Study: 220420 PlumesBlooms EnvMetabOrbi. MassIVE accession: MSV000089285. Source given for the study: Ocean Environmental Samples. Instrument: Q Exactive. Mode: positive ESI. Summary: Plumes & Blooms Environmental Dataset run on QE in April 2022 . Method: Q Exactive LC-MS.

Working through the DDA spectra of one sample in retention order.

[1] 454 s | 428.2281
273.149 [36]
283.133 [31] "C18H19O3+ (C3H15NO5 lost)"
301.143 [50] "C18H21O4+ (C3H13NO4 lost)"
315.159 [44] "C19H23O4+ (C2H11NO4 lost)"
333.170 [45] "C19H25O5+ (C2H9NO3 lost)"
343.154 [34] "C20H23O5+ (CH11NO3 lost)"
361.165 [66] "C20H25O6+ (CH9NO2 lost)"
375.180 [39] "C21H27O6+ (2 H2O + NH3 lost)"
379.175 [100] "C20H27O7+ (CH7NO lost)"
393.194 [79]
Likely formula C21H30O8 ([M+NH4]+, ion C21H34NO8+).

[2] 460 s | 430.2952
93.070 [26] "C7H9+"
95.049 [28] "C6H7O+"
96.081 [74] "C6H10N+"
107.086 [23] "C8H11+"
109.065 [35] "C7H9O+"
112.076 [65] "C6H10NO+"
121.065 [21] "C8H9O+"
363.181 [27]
381.152 [28]
430.295 [100] "C26H40NO4+ precursor"
Ion formula C26H40NO4+; adduct and structure open.

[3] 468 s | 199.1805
86.097 [100] "C5H12N+ (C6H11NO lost)"
112.076 [55] "C6H10NO+ (C5H13N lost)"
182.126 [3]
199.181 [46] "C11H23N2O+ precursor"
Likely formula C11H22N2O ([M+H]+, ion C11H23N2O+).

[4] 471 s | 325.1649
83.049 [16] "C5H7O+"
97.065 [21] "C6H9O+"
137.060 [24] "C8H9O2+ (C9H16O4 lost)"
187.112 [20] "C13H15O+ (C4H10O5 lost)"
205.123 [49] "C13H17O2+ (C4H8O4 lost)"
215.107 [27] "C14H15O2+ (C3H10O4 lost)"
233.117 [100] "C14H17O3+ (C3H8O3 lost)"
265.144 [93] "C15H21O4+ (C2H4O2 lost)"
293.138 [27] "C16H21O5+ (CH4O lost)"
325.164 [64] "C17H25O6+ precursor"
Likely formula C17H24O6 ([M+H]+, ion C17H25O6+).

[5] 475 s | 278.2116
133.101 [74] "C10H13+ (C7H15NO2 lost)"
151.112 [36] "C10H15O+ (C7H13NO lost)"
161.096 [28] "C11H13O+ (C6H15NO lost)"
169.086 [24]
179.107 [83] "C11H15O2+ (C6H13N lost)"
211.133 [40]
236.201 [36] "C15H26NO+ (C2H2O lost)"
246.112 [30]
261.148 [48]
278.213 [100] "C17H28NO2+ precursor"
Ion formula C17H28NO2+; adduct and structure open.

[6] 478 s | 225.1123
99.044 [4]
109.065 [4]
109.101 [5] "C8H13+ (C4H4O4 lost)"
119.086 [12] "C9H11+ (C3H6O4 lost)"
137.060 [5] "C8H9O2+ (C4H8O2 lost)"
147.081 [88] "C10H11O+ (C2H6O3 lost)"
165.091 [100] "C10H13O2+ (C2H4O2 lost)"
193.086 [9] "C11H13O3+ (CH4O lost)"
207.174 [4]
211.097 [5] "C11H15O4+ (CH2 lost)"
Likely formula C12H16O4 ([M+H]+, ion C12H17O4+).

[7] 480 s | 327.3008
83.061 [6] "C4H7N2+"
128.143 [13] "C8H18N+ (C11H21NO2 lost)"
130.159 [4]
142.159 [5] "C9H20N+ (C10H19NO2 lost)"
156.139 [8] "C9H18NO+ (C10H21NO lost)"
170.154 [3]
184.170 [6] "C11H22NO+ (C8H17NO lost)"
201.196 [4]
213.196 [100] "C12H25N2O+ (C7H14O lost)"
327.301 [22] "C19H39N2O2+ precursor"
Likely formula C19H38N2O2 ([M+H]+, ion C19H39N2O2+).

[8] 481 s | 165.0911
91.054 [15] "C7H7+ (C3H6O2 lost)"
95.049 [9] "C6H7O+ (C4H6O lost)"
95.086 [7] "C7H11+ (C3H2O2 lost)"
105.070 [10] "C8H9+ (C2H4O2 lost)"
109.101 [7] "C8H13+ (C2O2 lost)"
119.086 [37] "C9H11+ (CH2O2 lost)"
123.080 [8] "C8H11O+ (C2H2O lost)"
137.096 [7] "C9H13O+ (CO lost)"
147.081 [100] "C10H11O+ (H2O lost)"
165.091 [52] "C10H13O2+ precursor"
Ion formula C10H13O2+; adduct and structure open. Co-elutes with 6, which gives this ion as a fragment: possibly formed in the source.

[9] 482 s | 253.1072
105.070 [23] "C8H9+ (C5H8O5 lost)"
119.086 [21] "C9H11+ (C4H6O5 lost)"
147.081 [24] "C10H11O+ (C3H6O4 lost)"
149.096 [20] "C10H13O+ (C3H4O4 lost)"
151.076 [41] "C9H11O2+ (C4H6O3 lost)"
165.091 [29] "C10H13O2+ (C3H4O3 lost)"
179.071 [100] "C10H11O3+ (C3H6O2 lost)"
193.086 [56] "C11H13O3+ (C2H4O2 lost)"
221.081 [22] "C12H13O4+ (CH4O lost)"
225.112 [98] "C12H17O4+ (CO lost)"
Ion formula C13H17O5+; adduct and structure open.

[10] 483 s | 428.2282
145.101 [51] "C11H13+"
173.096 [50] "C12H13O+"
247.133 [51] "C15H19O3+ (C6H15NO5 lost)"
301.144 [74] "C18H21O4+ (C3H13NO4 lost)"
315.159 [63] "C19H23O4+ (C2H11NO4 lost)"
319.154 [55] "C18H23O5+ (C3H11NO3 lost)"
333.170 [70] "C19H25O5+ (C2H9NO3 lost)"
361.164 [93] "C20H25O6+ (CH9NO2 lost)"
379.176 [100] "C20H27O7+ (CH7NO lost)"
393.192 [85] "C21H29O7+ (H2O + NH3 lost)"
Likely formula C21H30O8 ([M+NH4]+, ion C21H34NO8+).

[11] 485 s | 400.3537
109.065 [9] "C7H9O+"
169.086 [5] "C9H13O3+"
170.154 [56] "C10H20NO+"
214.180 [100] "C12H24NO2+ (C10H22N2O lost)"
339.301 [22] "C20H39N2O2+ (C2H7NO lost)"
382.343 [3]
400.354 [20] "C22H46N3O3+ precursor"
Likely formula C22H45N3O3 ([M+H]+, ion C22H46N3O3+).
Chance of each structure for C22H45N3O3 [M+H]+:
0.21 CCCCCCCC(=O)NCCN(CCO)CCNC(=O)CCCCCCC
0.03 CCCCCCCC(=O)NCCNCCN(CCO)C(=O)CCCCCCC (in silico)
0.76 none of these

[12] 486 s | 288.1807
81.070 [5] "C6H9+"
99.081 [79] "C6H11O+ (C8H15NO4 lost)"
109.065 [9] "C7H9O+ (C7H17NO4 lost)"
117.091 [55] "C6H13O2+ (C8H13NO3 lost)"
127.075 [6] "C7H11O2+ (C7H15NO3 lost)"
155.070 [45] "C8H11O3+ (C6H15NO2 lost)"
246.149 [4]
253.144 [100] "C14H21O4+ (H2O + NH3 lost)"
Ion formula C14H26NO5+; adduct and structure open.

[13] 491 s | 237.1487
107.086 [31] "C8H11+ (C6H10O3 lost)"
149.133 [30] "C11H17+ (C3H4O3 lost)"
177.091 [29] "C11H13O2+ (C3H8O lost)"
177.127 [35]
179.107 [51] "C11H15O2+ (C3H6O lost)"
191.143 [100] "C13H19O+ (CH2O2 lost)"
195.138 [51]
201.127 [35] "C14H17O+ (2 H2O lost)"
219.138 [85] "C14H19O2+ (H2O lost)"
237.149 [80] "C14H21O3+ precursor"
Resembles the [M+H]+ spectrum of Valerenic acid (CC(=CC1CCC(C)C2CCC(C)=C12)C(=O)O, m/z 235.1693); the precursor differs by +O -CH2. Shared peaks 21, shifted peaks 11. Likely C14H20O3, observed as [M+H]+. Treat the relationship as a lead only.

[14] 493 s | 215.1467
77.006 [8] "C2H5OS+ (C10H18 lost)"
81.070 [6] "C6H9+ (C6H14OS lost)"
83.086 [7] "C6H11+ (C6H12OS lost)"
95.086 [13] "C7H11+ (C5H12OS lost)"
97.101 [4] "C7H13+ (C5H10OS lost)"
109.101 [16] "C8H13+ (C4H10OS lost)"
123.081 [2] "C8H11O+ (C4H12S lost)"
123.117 [3] "C9H15+ (C3H8OS lost)"
165.164 [5] "C12H21+ (H2OS lost)"
215.146 [100] "C12H23OS+ precursor"
Likely formula C12H22OS ([M+H]+, ion C12H23OS+).

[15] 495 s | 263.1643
119.085 [15] "C9H11+ (C7H12O3 lost)"
149.096 [21] "C10H13O+ (C6H10O2 lost)"
159.117 [14] "C12H15+ (C4H8O3 lost)"
187.112 [17] "C13H15O+ (C3H8O2 lost)"
189.091 [19] "C12H13O2+ (C4H10O lost)"
203.107 [29] "C13H15O2+ (C3H8O lost)"
231.102 [22]
245.117 [17]
245.154 [37] "C16H21O2+ (H2O lost)"
263.164 [100] "C16H23O3+ precursor"
Ion formula C16H23O3+; adduct and structure open.

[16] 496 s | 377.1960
107.086 [28] "C8H11+"
271.170 [27] "C18H23O2+ (C3H6O4 lost)"
281.154 [34] "C19H21O2+ (C2H8O4 lost)"
299.165 [55] "C19H23O3+ (C2H6O3 lost)"
313.181 [32] "C20H25O3+ (CH2O2 + H2O lost)"
327.160 [29] "C20H23O4+ (CH6O2 lost)"
331.191 [30] "C20H27O4+ (CH2O2 lost)"
341.175 [70] "C21H25O4+ (2 H2O lost)"
359.186 [100] "C21H27O5+ (H2O lost)"
377.195 [90] "C21H29O6+ precursor"
Ion formula C21H29O6+; adduct and structure open.

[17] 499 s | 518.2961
83.049 [4] "C5H7O+"
181.050 [11] "C9H9O4+"
191.091 [12] "C8H15O5+"
191.107 [5] "C12H15O2+"
209.117 [43] "C12H17O3+"
219.102 [5] "C13H15O3+"
237.112 [100] "C13H17O4+"
293.175 [32] "C17H25O4+"
465.249 [9] "C25H37O8+ (2 H2O + NH3 lost)"
483.259 [43] "C25H39O9+ (H2O + NH3 lost)"
Likely formula C25H40O10 ([M+NH4]+, ion C25H44NO10+).

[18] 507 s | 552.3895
95.049 [19] "C6H7O+"
95.086 [6] "C7H11+"
102.055 [6] "C4H8NO2+"
123.081 [12] "C8H11O+"
156.102 [8] "C8H14NO2+"
236.165 [38] "C14H22NO2+"
292.191 [12] "C17H26NO3+"
310.202 [38] "C17H28NO4+"
534.380 [21] "C31H52NO6+ (H2O lost)"
552.390 [100] "C31H54NO7+ precursor"
Ion formula C31H54NO7+; adduct and structure open.

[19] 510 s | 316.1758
165.091 [67] "C10H13O2+ (C5H13NO4 lost)"
189.091 [44] "C12H13O2+ (C3H13NO4 lost)"
205.122 [97] "C13H17O2+ (C2H9NO4 lost)"
221.117 [62] "C13H17O3+ (C2H9NO3 lost)"
225.112 [49] "C12H17O4+ (C3H9NO2 lost)"
235.097 [38] "C13H15O4+ (C2H11NO2 lost)"
249.112 [51] "C14H17O4+ (CH9NO2 lost)"
267.123 [100] "C14H19O5+ (CH7NO lost)"
285.133 [36] "C14H21O6+ (CH5N lost)"
299.149 [36] "C15H23O6+ (NH3 lost)"
Likely formula C15H22O6 ([M+NH4]+, ion C15H26NO6+).

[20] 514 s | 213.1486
83.086 [19] "C6H11+ (C6H10O3 lost)"
93.070 [13] "C7H9+ (C5H12O3 lost)"
121.101 [27] "C9H13+ (C3H8O3 lost)"
125.060 [27] "C7H9O2+ (C5H12O lost)"
139.076 [21] "C8H11O2+ (C4H10O lost)"
139.112 [17] "C9H15O+ (C3H6O2 lost)"
149.133 [14] "C11H17+ (CH2O2 + H2O lost)"
167.143 [12] "C11H19O+ (CH2O2 lost)"
195.138 [100] "C12H19O2+ (H2O lost)"
213.148 [23] "C12H21O3+ precursor"
Likely formula C12H20O3 ([M+H]+, ion C12H21O3+).

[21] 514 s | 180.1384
85.040 [1]
110.060 [1] "C6H8NO+ (C5H10 lost)"
112.051 [1]
120.081 [1] "C8H10N+ (C3H8O lost)"
124.076 [17] "C7H10NO+ (C4H8 lost)"
137.084 [11] "C8H11NO+•"
138.091 [2] "C8H12NO+ (C3H6 lost)"
153.077 [1]
162.100 [1]
180.138 [100] "C11H18NO+ precursor"
Ion formula C11H18NO+; adduct and structure open.

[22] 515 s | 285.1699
119.086 [12] "C9H11+ (C6H14O5 lost)"
123.044 [52] "C7H7O2+ (C8H18O3 lost)"
147.080 [13] "C10H11O+ (C5H14O4 lost)"
161.133 [25] "C12H17+ (C3H8O5 lost)"
171.117 [12] "C13H15+ (C2H10O5 lost)"
189.128 [24] "C13H17O+ (C2H8O4 lost)"
207.138 [13] "C13H19O2+ (C2H6O3 lost)"
235.133 [41] "C14H19O3+ (CH6O2 lost)"
240.233 [15]
253.144 [100] "C14H21O4+ (CH4O lost)"
Likely formula C15H24O5 ([M+H]+, ion C15H25O5+).

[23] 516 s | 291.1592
165.091 [19] "C10H13O2+ (C7H10O2 lost)"
189.091 [30] "C12H13O2+ (C5H10O2 lost)"
203.107 [27] "C13H15O2+ (C4H8O2 lost)"
213.128 [22] "C15H17O+ (C2H6O3 lost)"
217.123 [30] "C14H17O2+ (C3H6O2 lost)"
231.138 [73] "C15H19O2+ (C2H4O2 lost)"
241.123 [31] "C16H17O2+ (CH6O2 lost)"
259.133 [100] "C16H19O3+ (CH4O lost)"
273.149 [16] "C17H21O3+ (H2O lost)"
291.159 [45] "C17H23O4+ precursor"
Ion formula C17H23O4+; adduct and structure open.

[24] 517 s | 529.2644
95.049 [16] "C6H7O+"
107.086 [17] "C8H11+"
111.044 [18] "C6H7O2+"
121.101 [16] "C9H13+"
191.107 [17] "C12H15O2+"
209.117 [53] "C12H17O3+"
237.112 [100] "C13H17O4+"
293.175 [31] "C17H25O4+"
367.238 [19]
511.254 [22] "C26H39O10+ (H2O lost)"
Ion formula C26H41O11+; adduct and structure open.

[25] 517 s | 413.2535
85.029 [96] "C4H5O2+"
163.112 [13] "C11H15O+"
175.112 [32] "C12H15O+"
179.107 [19] "C11H15O2+"
203.107 [13] "C13H15O2+"
219.086 [20] "C9H15O6+ (C13H22O lost)"
221.117 [100] "C13H17O3+ (C9H20O4 lost)"
250.156 [14] "C15H22O3+•"
277.180 [12] "C17H25O3+ (C5H12O4 lost)"
395.243 [62] "C22H35O6+ (H2O lost)"
Ion formula probably C22H37O7+.

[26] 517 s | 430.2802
83.049 [6] "C5H7O+"
85.029 [83] "C4H5O2+"
161.096 [6] "C11H13O+"
175.112 [19] "C12H15O+"
203.107 [9] "C13H15O2+"
219.086 [28] "C9H15O6+"
221.118 [100] "C13H17O3+"
277.180 [17]
395.244 [93] "C22H35O6+ (H2O + NH3 lost)"
413.254 [8] "C22H37O7+ (NH3 lost)"
Ion formula C22H40NO7+; adduct and structure open.

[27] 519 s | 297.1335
161.096 [18] "C11H13O+ (C4H8O5 lost)"
173.060 [92]
177.091 [17] "C11H13O2+ (C4H8O4 lost)"
188.083 [24] "C12H12O2+•"
189.091 [37] "C12H13O2+ (C3H8O4 lost)"
205.086 [73] "C12H13O3+ (C3H8O3 lost)"
209.081 [18] "C11H13O4+ (C4H8O2 lost)"
221.117 [51] "C13H17O3+ (C2H4O3 lost)"
237.112 [100] "C13H17O4+ (C2H4O2 lost)"
265.107 [28] "C14H17O5+ (CH4O lost)"
Likely formula C15H20O6 ([M+H]+, ion C15H21O6+).

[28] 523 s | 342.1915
90.055 [47] "C3H8NO2+"
109.101 [32] "C8H13+"
133.101 [30] "C10H13+"
151.112 [46] "C10H15O+ (C7H13NO5 lost)"
175.112 [32] "C12H15O+ (C5H13NO5 lost)"
179.107 [89] "C11H15O2+ (C6H13NO4 lost)"
193.123 [35] "C12H17O2+ (C5H11NO4 lost)"
203.107 [49]
221.117 [100] "C13H17O3+ (C4H11NO3 lost)"
253.144 [84] "C14H21O4+ (C3H7NO2 lost)"
Ion formula C17H28NO6+; adduct and structure open.

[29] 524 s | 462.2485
81.070 [27] "C6H9+"
95.086 [24] "C7H11+"
107.086 [34] "C8H11+"
123.080 [24] "C8H11O+"
133.102 [22] "C10H13+"
145.101 [22] "C11H13+"
147.117 [32] "C11H15+"
318.170 [24] "C18H24NO4+ (C7H12O3 lost)"
427.204 [26]
444.238 [100] "C25H34NO6+ (H2O lost)"
Ion formula C25H36NO7+; adduct and structure open.

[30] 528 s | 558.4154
93.070 [2] "C7H9+"
107.085 [2] "C8H11+"
109.065 [2] "C7H9O+"
149.060 [2] "C9H9O2+"
151.112 [4] "C10H15O+"
230.248 [45] "C14H32NO+"
231.252 [33]
276.232 [2] "C18H30NO+"
328.248 [2] "C18H34NO4+"
558.416 [100] "C34H56NO5+ precursor"
Ion formula C34H56NO5+; adduct and structure open.
